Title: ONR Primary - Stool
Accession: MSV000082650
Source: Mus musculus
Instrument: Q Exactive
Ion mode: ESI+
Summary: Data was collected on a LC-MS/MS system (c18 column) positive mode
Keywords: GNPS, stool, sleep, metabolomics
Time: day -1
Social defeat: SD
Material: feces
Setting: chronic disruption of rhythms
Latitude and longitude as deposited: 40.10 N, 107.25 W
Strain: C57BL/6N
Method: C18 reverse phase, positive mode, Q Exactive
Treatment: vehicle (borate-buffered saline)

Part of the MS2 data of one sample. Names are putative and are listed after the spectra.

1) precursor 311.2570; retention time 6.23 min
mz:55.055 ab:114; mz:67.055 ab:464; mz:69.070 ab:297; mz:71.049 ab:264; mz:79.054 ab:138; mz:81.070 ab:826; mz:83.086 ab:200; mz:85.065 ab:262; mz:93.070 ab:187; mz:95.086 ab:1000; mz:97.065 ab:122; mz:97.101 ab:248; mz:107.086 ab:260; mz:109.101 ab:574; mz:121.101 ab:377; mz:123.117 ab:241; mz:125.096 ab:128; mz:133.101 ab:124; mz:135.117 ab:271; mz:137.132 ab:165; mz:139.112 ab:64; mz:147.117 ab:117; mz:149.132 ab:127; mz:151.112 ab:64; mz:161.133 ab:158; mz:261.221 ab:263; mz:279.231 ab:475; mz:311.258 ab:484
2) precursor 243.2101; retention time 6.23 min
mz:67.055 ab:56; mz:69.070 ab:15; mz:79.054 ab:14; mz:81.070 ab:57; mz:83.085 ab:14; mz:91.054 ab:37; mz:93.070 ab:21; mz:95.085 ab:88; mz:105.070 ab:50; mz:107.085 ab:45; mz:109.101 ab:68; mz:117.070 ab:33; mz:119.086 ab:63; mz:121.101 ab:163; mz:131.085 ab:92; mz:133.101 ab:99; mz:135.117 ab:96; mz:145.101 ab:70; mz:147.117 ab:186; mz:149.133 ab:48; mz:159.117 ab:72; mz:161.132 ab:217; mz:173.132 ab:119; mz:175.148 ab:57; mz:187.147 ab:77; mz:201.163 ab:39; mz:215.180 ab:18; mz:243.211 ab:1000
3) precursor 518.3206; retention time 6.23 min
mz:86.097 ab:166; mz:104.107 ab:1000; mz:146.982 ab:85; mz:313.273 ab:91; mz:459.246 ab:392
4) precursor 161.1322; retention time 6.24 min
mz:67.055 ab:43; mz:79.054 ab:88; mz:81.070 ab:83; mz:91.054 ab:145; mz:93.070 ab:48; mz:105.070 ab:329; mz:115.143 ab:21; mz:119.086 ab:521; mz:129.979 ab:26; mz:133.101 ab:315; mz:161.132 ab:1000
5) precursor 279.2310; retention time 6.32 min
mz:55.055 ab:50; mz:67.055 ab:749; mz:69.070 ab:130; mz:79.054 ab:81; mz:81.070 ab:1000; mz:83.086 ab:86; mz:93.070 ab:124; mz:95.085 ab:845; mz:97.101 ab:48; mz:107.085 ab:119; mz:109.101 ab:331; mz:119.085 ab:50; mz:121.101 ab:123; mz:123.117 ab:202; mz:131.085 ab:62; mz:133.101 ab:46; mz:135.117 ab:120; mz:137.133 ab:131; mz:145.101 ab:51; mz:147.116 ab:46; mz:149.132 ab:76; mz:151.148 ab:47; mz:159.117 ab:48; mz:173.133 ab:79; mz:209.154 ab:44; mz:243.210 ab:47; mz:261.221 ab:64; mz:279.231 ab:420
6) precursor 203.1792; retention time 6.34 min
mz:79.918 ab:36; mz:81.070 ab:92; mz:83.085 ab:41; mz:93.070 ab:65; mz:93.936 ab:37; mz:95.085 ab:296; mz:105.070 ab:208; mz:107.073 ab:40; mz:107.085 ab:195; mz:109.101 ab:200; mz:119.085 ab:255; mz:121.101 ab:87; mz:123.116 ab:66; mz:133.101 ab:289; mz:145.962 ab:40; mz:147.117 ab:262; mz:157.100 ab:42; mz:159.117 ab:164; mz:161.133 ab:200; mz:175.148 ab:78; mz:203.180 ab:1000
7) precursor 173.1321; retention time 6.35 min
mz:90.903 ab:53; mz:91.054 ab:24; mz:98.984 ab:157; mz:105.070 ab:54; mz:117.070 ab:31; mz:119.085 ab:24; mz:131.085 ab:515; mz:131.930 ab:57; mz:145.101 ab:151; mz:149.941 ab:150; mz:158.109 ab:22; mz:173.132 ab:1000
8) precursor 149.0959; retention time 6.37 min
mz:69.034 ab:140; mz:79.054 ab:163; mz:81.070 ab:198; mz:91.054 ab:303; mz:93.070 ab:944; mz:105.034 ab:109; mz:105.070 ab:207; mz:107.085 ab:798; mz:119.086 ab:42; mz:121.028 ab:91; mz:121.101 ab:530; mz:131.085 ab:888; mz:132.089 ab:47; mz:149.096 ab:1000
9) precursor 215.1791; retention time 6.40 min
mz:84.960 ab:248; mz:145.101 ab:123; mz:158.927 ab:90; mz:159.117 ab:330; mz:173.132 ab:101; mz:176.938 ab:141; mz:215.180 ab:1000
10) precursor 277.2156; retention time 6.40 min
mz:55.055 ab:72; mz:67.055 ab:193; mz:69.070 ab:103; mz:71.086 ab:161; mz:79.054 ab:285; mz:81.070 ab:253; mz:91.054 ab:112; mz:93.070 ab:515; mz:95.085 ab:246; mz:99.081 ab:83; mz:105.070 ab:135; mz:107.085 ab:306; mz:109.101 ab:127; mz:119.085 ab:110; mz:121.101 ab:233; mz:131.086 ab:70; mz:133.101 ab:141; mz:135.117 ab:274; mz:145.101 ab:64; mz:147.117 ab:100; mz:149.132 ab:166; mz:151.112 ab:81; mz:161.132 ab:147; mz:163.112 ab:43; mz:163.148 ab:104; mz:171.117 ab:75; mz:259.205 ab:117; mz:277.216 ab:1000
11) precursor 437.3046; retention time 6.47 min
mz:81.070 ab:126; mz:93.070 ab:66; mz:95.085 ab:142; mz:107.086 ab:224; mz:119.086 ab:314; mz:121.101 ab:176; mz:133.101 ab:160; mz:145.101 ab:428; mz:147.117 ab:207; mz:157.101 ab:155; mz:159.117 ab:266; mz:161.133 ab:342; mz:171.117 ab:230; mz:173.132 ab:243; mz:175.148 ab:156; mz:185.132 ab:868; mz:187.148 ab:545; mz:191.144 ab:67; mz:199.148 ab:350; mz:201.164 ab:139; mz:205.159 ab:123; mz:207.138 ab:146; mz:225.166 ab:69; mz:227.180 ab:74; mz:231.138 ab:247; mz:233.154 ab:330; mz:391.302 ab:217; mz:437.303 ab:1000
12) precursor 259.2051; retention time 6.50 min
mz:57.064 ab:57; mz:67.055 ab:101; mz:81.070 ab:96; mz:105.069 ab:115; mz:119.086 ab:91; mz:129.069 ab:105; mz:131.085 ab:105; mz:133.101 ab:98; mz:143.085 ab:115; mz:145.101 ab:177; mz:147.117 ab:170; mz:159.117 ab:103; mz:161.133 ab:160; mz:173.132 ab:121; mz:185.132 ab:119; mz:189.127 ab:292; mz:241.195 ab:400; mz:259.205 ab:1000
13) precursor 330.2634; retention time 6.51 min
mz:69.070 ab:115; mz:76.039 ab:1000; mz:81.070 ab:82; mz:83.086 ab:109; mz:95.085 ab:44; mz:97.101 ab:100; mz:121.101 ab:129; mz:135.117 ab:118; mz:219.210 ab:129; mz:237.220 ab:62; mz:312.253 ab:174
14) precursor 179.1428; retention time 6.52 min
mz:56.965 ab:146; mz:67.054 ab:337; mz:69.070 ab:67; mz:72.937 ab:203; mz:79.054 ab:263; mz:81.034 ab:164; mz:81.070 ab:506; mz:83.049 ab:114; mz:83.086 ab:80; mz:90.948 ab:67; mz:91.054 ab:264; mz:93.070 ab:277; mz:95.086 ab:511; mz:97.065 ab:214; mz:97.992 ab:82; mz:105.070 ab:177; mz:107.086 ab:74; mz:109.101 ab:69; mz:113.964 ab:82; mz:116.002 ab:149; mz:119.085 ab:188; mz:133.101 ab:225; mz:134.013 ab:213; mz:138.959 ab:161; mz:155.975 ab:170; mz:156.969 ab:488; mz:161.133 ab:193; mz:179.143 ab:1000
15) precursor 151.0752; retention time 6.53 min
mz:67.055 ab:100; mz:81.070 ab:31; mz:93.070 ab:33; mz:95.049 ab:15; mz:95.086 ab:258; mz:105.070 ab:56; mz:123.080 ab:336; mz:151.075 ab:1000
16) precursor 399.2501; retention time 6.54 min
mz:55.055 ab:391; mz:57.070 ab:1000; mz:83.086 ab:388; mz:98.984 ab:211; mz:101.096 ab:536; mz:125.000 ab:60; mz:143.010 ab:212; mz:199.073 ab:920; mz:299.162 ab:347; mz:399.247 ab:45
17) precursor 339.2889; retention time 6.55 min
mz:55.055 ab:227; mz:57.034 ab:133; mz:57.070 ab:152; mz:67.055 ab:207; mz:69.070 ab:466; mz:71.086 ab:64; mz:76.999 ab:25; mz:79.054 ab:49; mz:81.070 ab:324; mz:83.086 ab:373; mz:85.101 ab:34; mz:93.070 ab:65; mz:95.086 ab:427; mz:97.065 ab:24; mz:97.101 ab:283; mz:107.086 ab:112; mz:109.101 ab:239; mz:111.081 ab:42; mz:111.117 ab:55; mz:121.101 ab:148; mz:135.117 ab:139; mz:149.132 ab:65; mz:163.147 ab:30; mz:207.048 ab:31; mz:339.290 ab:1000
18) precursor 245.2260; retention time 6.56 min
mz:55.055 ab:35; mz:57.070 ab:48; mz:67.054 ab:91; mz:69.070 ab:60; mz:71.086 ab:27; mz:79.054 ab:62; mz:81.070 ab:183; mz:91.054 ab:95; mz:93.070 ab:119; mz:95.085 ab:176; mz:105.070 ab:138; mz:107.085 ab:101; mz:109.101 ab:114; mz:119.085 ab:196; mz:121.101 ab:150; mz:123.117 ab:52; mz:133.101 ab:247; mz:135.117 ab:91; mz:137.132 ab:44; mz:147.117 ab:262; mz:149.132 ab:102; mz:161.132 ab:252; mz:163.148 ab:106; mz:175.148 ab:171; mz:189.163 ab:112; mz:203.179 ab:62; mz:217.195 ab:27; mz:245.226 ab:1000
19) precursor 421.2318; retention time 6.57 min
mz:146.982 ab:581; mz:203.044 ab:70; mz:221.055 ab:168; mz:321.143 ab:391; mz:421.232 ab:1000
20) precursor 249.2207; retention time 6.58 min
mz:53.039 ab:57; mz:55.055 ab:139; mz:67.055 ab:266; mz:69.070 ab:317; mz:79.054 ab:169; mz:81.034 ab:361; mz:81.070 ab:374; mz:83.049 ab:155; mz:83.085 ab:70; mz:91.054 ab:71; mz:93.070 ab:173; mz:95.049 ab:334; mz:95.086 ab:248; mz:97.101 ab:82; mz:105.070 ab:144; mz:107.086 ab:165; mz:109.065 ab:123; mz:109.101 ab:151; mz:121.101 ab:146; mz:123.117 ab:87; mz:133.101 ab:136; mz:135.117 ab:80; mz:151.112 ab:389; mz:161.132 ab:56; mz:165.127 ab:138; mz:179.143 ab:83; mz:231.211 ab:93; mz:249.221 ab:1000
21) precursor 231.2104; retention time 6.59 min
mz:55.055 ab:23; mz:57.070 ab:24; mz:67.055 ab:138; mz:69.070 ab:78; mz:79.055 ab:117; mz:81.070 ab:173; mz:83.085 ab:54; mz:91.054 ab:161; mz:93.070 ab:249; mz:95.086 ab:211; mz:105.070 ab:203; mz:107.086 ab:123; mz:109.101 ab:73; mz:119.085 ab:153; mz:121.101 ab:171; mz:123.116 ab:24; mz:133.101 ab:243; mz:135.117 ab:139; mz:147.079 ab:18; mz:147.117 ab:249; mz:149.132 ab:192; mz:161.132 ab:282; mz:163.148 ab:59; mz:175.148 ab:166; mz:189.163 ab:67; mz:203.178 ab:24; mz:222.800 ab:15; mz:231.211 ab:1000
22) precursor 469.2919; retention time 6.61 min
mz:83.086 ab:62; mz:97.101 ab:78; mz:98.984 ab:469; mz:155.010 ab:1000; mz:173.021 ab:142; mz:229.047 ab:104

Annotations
1 (311.2570): Composition C19H35O3+; not identified further.
Assigned peaks: 55.055 C4H7+; 67.055 C5H7+; 69.070 C5H9+; 71.049 C4H7O+; 79.054 C6H7+; 81.070 C6H9+; 83.086 C6H11+; 85.065 C5H9O+; 93.070 C7H9+; 95.086 C7H11+; 97.065 C6H9O+; 97.101 C7H13+; 107.086 C8H11+; 109.101 C8H13+; 121.101 C9H13+; 123.117 C9H15+; 125.096 C8H13O+; 133.101 C10H13+; 135.117 C10H15+; 137.132 C10H17+; 139.112 C9H15O+; 147.117 C11H15+; 149.132 C11H17+; 151.112 C10H15O+; 161.133 C12H17+; 261.221 C18H29O+ (CH6O2 lost); 279.231 C18H31O2+ (CH4O lost); 311.258 C19H35O3+ precursor
2 (243.2101): Composition C18H27+; not identified further.
Assigned peaks: 67.055 C5H7+; 69.070 C5H9+; 79.054 C6H7+; 81.070 C6H9+; 83.085 C6H11+; 91.054 C7H7+; 93.070 C7H9+; 95.085 C7H11+; 105.070 C8H9+; 107.085 C8H11+; 109.101 C8H13+; 117.070 C9H9+; 119.086 C9H11+; 121.101 C9H13+; 131.085 C10H11+; 133.101 C10H13+; 135.117 C10H15+; 145.101 C11H13+ (C7H14 lost); 147.117 C11H15+ (C7H12 lost); 149.133 C11H17+ (C7H10 lost); 159.117 C12H15+ (C6H12 lost); 161.132 C12H17+ (C6H10 lost); 173.132 C13H17+ (C5H10 lost); 175.148 C13H19+ (C5H8 lost); 187.147 C14H19+ (C4H8 lost); 201.163 C15H21+ (C3H6 lost); 215.180 C16H23+ (C2H4 lost); 243.211 C18H27+ precursor
3 (518.3206): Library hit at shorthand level: LPC 16:0 | C24H50NO7P | [M+Na]+. Belongs to lysophosphatidylcholine.
Assigned peaks: 86.097 C5H12N+; 104.107 C5H14NO+; 146.982 C2H5NaO4P+; 313.273 C19H37O3+; 459.246 C21H41NaO7P+ (C3H9N lost)
4 (161.1322): Composition C12H17+; not identified further.
Assigned peaks: 67.055 C5H7+ (C7H10 lost); 79.054 C6H7+ (C6H10 lost); 81.070 C6H9+ (C6H8 lost); 91.054 C7H7+ (C5H10 lost); 93.070 C7H9+ (C5H8 lost); 105.070 C8H9+ (C4H8 lost); 119.086 C9H11+ (C3H6 lost); 133.101 C10H13+ (C2H4 lost); 161.132 C12H17+ precursor
5 (279.2310): Composition C18H31O2+; not identified further. Class: Fatty Acyls. (p = 1.00).
Assigned peaks: 55.055 C4H7+; 67.055 C5H7+; 69.070 C5H9+; 79.054 C6H7+; 81.070 C6H9+; 83.086 C6H11+; 93.070 C7H9+; 95.085 C7H11+; 97.101 C7H13+; 107.085 C8H11+; 109.101 C8H13+; 119.085 C9H11+; 121.101 C9H13+; 123.117 C9H15+; 131.085 C10H11+; 133.101 C10H13+; 135.117 C10H15+; 137.133 C10H17+; 145.101 C11H13+; 147.116 C11H15+; 149.132 C11H17+; 151.148 C11H19+; 209.154 C13H21O2+ (C5H10 lost); 243.210 C18H27+ (2 H2O lost); 261.221 C18H29O+ (H2O lost); 279.231 C18H31O2+ precursor
6 (203.1792): Composition C15H23+; not identified further.
Assigned peaks: 81.070 C6H9+; 83.085 C6H11+; 93.070 C7H9+; 95.085 C7H11+; 105.070 C8H9+ (C7H14 lost); 107.085 C8H11+ (C7H12 lost); 109.101 C8H13+ (C7H10 lost); 119.085 C9H11+ (C6H12 lost); 121.101 C9H13+ (C6H10 lost); 123.116 C9H15+ (C6H8 lost); 133.101 C10H13+ (C5H10 lost); 147.117 C11H15+ (C4H8 lost); 159.117 C12H15+ (C3H8 lost); 161.133 C12H17+ (C3H6 lost); 175.148 C13H19+ (C2H4 lost); 203.180 C15H23+ precursor
7 (173.1321): Composition C13H17+; not identified further. (p = 0.99).
Assigned peaks: 91.054 C7H7+ (C6H10 lost); 105.070 C8H9+ (C5H8 lost); 117.070 C9H9+ (C4H8 lost); 119.085 C9H11+ (C4H6 lost); 131.085 C10H11+ (C3H6 lost); 145.101 C11H13+ (C2H4 lost); 173.132 C13H17+ precursor
Ranked candidates for C13H18O [M+H-H2O]+: 4,6,7-trimethyl-1,2,3,4-tetrahydronaphthalen-1-ol, Cc1cc2c(cc1C)C(O)CCC2C (10%); 2,2,4,7-tetramethyl-1,3-dihydroinden-1-ol, Cc1ccc(C)c2c1CC(C)(C)C2O (4%); other (86%)
8 (149.0959): Composition C10H13O+; not identified further. (p = 1.00).
Assigned peaks: 69.034 C4H5O+ (C6H8 lost); 79.054 C6H7+ (C4H6O lost); 81.070 C6H9+ (C4H4O lost); 91.054 C7H7+ (C3H6O lost); 93.070 C7H9+ (C3H4O lost); 105.034 C7H5O+ (C3H8 lost); 105.070 C8H9+ (C2H4O lost); 107.085 C8H11+ (C2H2O lost); 119.086 C9H11+ (CH2O lost); 121.101 C9H13+ (CO lost); 131.085 C10H11+ (H2O lost); 149.096 C10H13O+ precursor
9 (215.1791): Composition C16H23+; not identified further. (p = 0.97).
Assigned peaks: 145.101 C11H13+ (C5H10 lost); 159.117 C12H15+ (C4H8 lost); 173.132 C13H17+ (C3H6 lost); 215.180 C16H23+ precursor
Ranked candidates for C16H24O [M+H-H2O]+: (3,5,5,8,8-pentamethyl-6,7-dihydronaphthalen-2-yl)methanol, Cc1cc2c(cc1CO)C(C)(C)CCC2(C)C (14%); 1-(5,5,8,8-tetramethyl-6,7-dihydronaphthalen-2-yl)ethanol, CC(O)c1ccc2c(c1)C(C)(C)CCC2(C)C (3%); other (83%)
10 (277.2156): Composition C18H29O2+; not identified further. (p = 1.00).
Assigned peaks: 55.055 C4H7+; 67.055 C5H7+; 69.070 C5H9+; 71.086 C5H11+; 79.054 C6H7+; 81.070 C6H9+; 91.054 C7H7+; 93.070 C7H9+; 95.085 C7H11+; 99.081 C6H11O+; 105.070 C8H9+; 107.085 C8H11+; 109.101 C8H13+; 119.085 C9H11+; 121.101 C9H13+; 131.086 C10H11+; 133.101 C10H13+; 135.117 C10H15+; 145.101 C11H13+; 147.117 C11H15+; 149.132 C11H17+; 151.112 C10H15O+; 161.132 C12H17+; 163.112 C11H15O+; 163.148 C12H19+; 259.205 C18H27O+ (H2O lost); 277.216 C18H29O2+ precursor
11 (437.3046): Composition C29H41O3+; not identified further. (p = 1.00).
Assigned peaks: 81.070 C6H9+; 93.070 C7H9+; 95.085 C7H11+; 107.086 C8H11+; 119.086 C9H11+; 121.101 C9H13+; 133.101 C10H13+; 145.101 C11H13+; 147.117 C11H15+; 157.101 C12H13+; 159.117 C12H15+; 161.133 C12H17+; 171.117 C13H15+; 173.132 C13H17+; 175.148 C13H19+; 185.132 C14H17+; 187.148 C14H19+; 191.144 C13H19O+; 199.148 C15H19+; 201.164 C15H21+; 205.159 C14H21O+; 207.138 C13H19O2+; 227.180 C17H23+; 231.138 C15H19O2+; 233.154 C15H21O2+; 437.303 C29H41O3+ precursor
12 (259.2051): Composition C18H27O+; not identified further. Class: Fatty Acyls.
Assigned peaks: 67.055 C5H7+; 81.070 C6H9+; 105.069 C8H9+; 119.086 C9H11+; 129.069 C10H9+; 131.085 C10H11+; 133.101 C10H13+; 143.085 C11H11+; 145.101 C11H13+; 147.117 C11H15+; 159.117 C12H15+; 161.133 C12H17+ (C6H10O lost); 173.132 C13H17+ (C5H10O lost); 185.132 C14H17+ (C4H10O lost); 189.127 C13H17O+ (C5H10 lost); 241.195 C18H25+ (H2O lost); 259.205 C18H27O+ precursor
13 (330.2634): [M+H]+ of 3-hydroxyhexadecanoyl glycine (C18H35NO4); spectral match. CCCCCCCCCCCCCC(O)CC(=O)NCC(=O)O Chain, branch and double-bond positions are not determined. Belongs to Organic acids and derivatives / Carboxylic acids and derivatives.
Assigned peaks: 69.070 C5H9+; 76.039 C2H6NO2+; 81.070 C6H9+; 83.086 C6H11+; 95.085 C7H11+; 97.101 C7H13+; 121.101 C9H13+; 135.117 C10H15+; 219.210 C16H27+; 237.220 C16H29O+ (C2H7NO3 lost); 312.253 C18H34NO3+ (H2O lost)
14 (179.1428): Composition C12H19O+; not identified further. (p = 1.00).
Assigned peaks: 67.054 C5H7+; 69.070 C5H9+; 79.054 C6H7+; 81.034 C5H5O+ (C7H14 lost); 81.070 C6H9+ (C6H10O lost); 83.049 C5H7O+ (C7H12 lost); 83.086 C6H11+ (C6H8O lost); 91.054 C7H7+ (C5H12O lost); 93.070 C7H9+ (C5H10O lost); 95.086 C7H11+ (C5H8O lost); 97.065 C6H9O+ (C6H10 lost); 105.070 C8H9+ (C4H10O lost); 107.086 C8H11+ (C4H8O lost); 109.101 C8H13+ (C4H6O lost); 119.085 C9H11+ (C3H8O lost); 133.101 C10H13+ (C2H6O lost); 161.133 C12H17+ (H2O lost); 179.143 C12H19O+ precursor
15 (151.0752): Composition C9H11O2+; not identified further.
Assigned peaks: 67.055 C5H7+ (C4H4O2 lost); 81.070 C6H9+ (C3H2O2 lost); 93.070 C7H9+ (C2H2O2 lost); 95.049 C6H7O+ (C3H4O lost); 95.086 C7H11+ (C2O2 lost); 105.070 C8H9+ (CH2O2 lost); 123.080 C8H11O+ (CO lost); 151.075 C9H11O2+ precursor
16 (399.2501): Tri(butoxyethyl)phosphate, CCCCOCCOP(=O)(OCCOCCCC)OCCOCCCC; C18H39O7P, [M+H]+. No standard was run. Class: Organic phosphoric acids and derivatives. (p = 0.97).
Assigned peaks: 55.055 C4H7+; 57.070 C4H9+ (*CCCC); 83.086 C6H11+; 98.984 H4O4P+; 101.096 C6H13O+ (*CCOCCCC); 125.000 C2H6O4P+; 143.010 C2H8O5P+; 199.073 C6H16O5P+; 299.162 C12H28O6P+ (*OP(=O)(OCCOCCCC)OCCOCCCC); 399.247 C18H40O7P+ precursor
Ranked candidates for C18H39O7P [M+H]+: Tri(butoxyethyl)phosphate, CCCCOCCOP(=O)(OCCOCCCC)OCCOCCCC (97%); other (3%)
17 (339.2889): Ion C21H39O3+, likely [M+H-H2O]+ of C21H40O4; structure open. Class: Glycerolipids. (p = 0.98).
Assigned peaks: 55.055 C4H7+; 57.034 C3H5O+; 57.070 C4H9+; 67.055 C5H7+; 69.070 C5H9+; 71.086 C5H11+; 79.054 C6H7+; 81.070 C6H9+; 83.086 C6H11+; 85.101 C6H13+; 93.070 C7H9+; 95.086 C7H11+; 97.065 C6H9O+; 97.101 C7H13+; 107.086 C8H11+; 109.101 C8H13+; 111.081 C7H11O+; 111.117 C8H15+; 121.101 C9H13+; 135.117 C10H15+; 149.132 C11H17+; 163.147 C12H19+; 339.290 C21H39O3+ precursor
18 (245.2260): Composition C18H29+; not identified further.
Assigned peaks: 55.055 C4H7+; 57.070 C4H9+; 67.054 C5H7+; 69.070 C5H9+; 71.086 C5H11+; 79.054 C6H7+; 81.070 C6H9+; 91.054 C7H7+; 93.070 C7H9+; 95.085 C7H11+; 105.070 C8H9+; 107.085 C8H11+; 109.101 C8H13+; 119.085 C9H11+; 121.101 C9H13+; 123.117 C9H15+; 133.101 C10H13+; 135.117 C10H15+; 137.132 C10H17+; 147.117 C11H15+ (C7H14 lost); 149.132 C11H17+ (C7H12 lost); 161.132 C12H17+ (C6H12 lost); 163.148 C12H19+ (C6H10 lost); 175.148 C13H19+ (C5H10 lost); 189.163 C14H21+ (C4H8 lost); 203.179 C15H23+ (C3H6 lost); 217.195 C16H25+ (C2H4 lost); 245.226 C18H29+ precursor
19 (421.2318): Ion C18H39NaO7P+, likely [M+Na]+ of C18H39O7P; structure open. Class: Organic phosphoric acids and derivatives. (p = 1.00).
Assigned peaks: 146.982 C2H5NaO4P+; 203.044 C6H13NaO4P+; 221.055 C6H15NaO5P+; 321.143 C12H27NaO6P+; 421.232 C18H39NaO7P+ precursor
Ranked candidates for C18H39O7P [M+Na]+: Tri(butoxyethyl)phosphate, CCCCOCCOP(=O)(OCCOCCCC)OCCOCCCC (17%); other (83%)
20 (249.2207): Composition C17H29O+; not identified further. (p = 0.98).
Assigned peaks: 53.039 C4H5+; 55.055 C4H7+; 67.055 C5H7+; 69.070 C5H9+; 79.054 C6H7+; 81.034 C5H5O+; 81.070 C6H9+; 83.049 C5H7O+; 83.085 C6H11+; 91.054 C7H7+; 93.070 C7H9+; 95.049 C6H7O+; 95.086 C7H11+; 97.101 C7H13+; 105.070 C8H9+; 107.086 C8H11+; 109.065 C7H9O+; 109.101 C8H13+; 121.101 C9H13+; 123.117 C9H15+; 133.101 C10H13+; 135.117 C10H15+; 151.112 C10H15O+ (C7H14 lost); 161.132 C12H17+ (C5H12O lost); 165.127 C11H17O+ (C6H12 lost); 179.143 C12H19O+ (C5H10 lost); 231.211 C17H27+ (H2O lost); 249.221 C17H29O+ precursor
21 (231.2104): Composition C17H27+; not identified further. (p = 1.00).
Assigned peaks: 55.055 C4H7+; 57.070 C4H9+; 67.055 C5H7+; 69.070 C5H9+; 79.055 C6H7+; 81.070 C6H9+; 83.085 C6H11+; 91.054 C7H7+; 93.070 C7H9+; 95.086 C7H11+; 105.070 C8H9+; 107.086 C8H11+; 109.101 C8H13+; 119.085 C9H11+; 121.101 C9H13+; 123.116 C9H15+; 133.101 C10H13+ (C7H14 lost); 135.117 C10H15+ (C7H12 lost); 147.117 C11H15+ (C6H12 lost); 149.132 C11H17+ (C6H10 lost); 161.132 C12H17+ (C5H10 lost); 163.148 C12H19+ (C5H8 lost); 175.148 C13H19+ (C4H8 lost); 189.163 C14H21+ (C3H6 lost); 231.211 C17H27+ precursor
22 (469.2919): Lipid LPG O-16:1 (C22H45O8P, [M+H]+); chains and positions are not fixed. (p = 0.93).
Assigned peaks: 83.086 C6H11+; 97.101 C7H13+; 98.984 H4O4P+; 155.010 C3H8O5P+; 173.021 C3H10O6P+; 229.047 C6H14O7P+
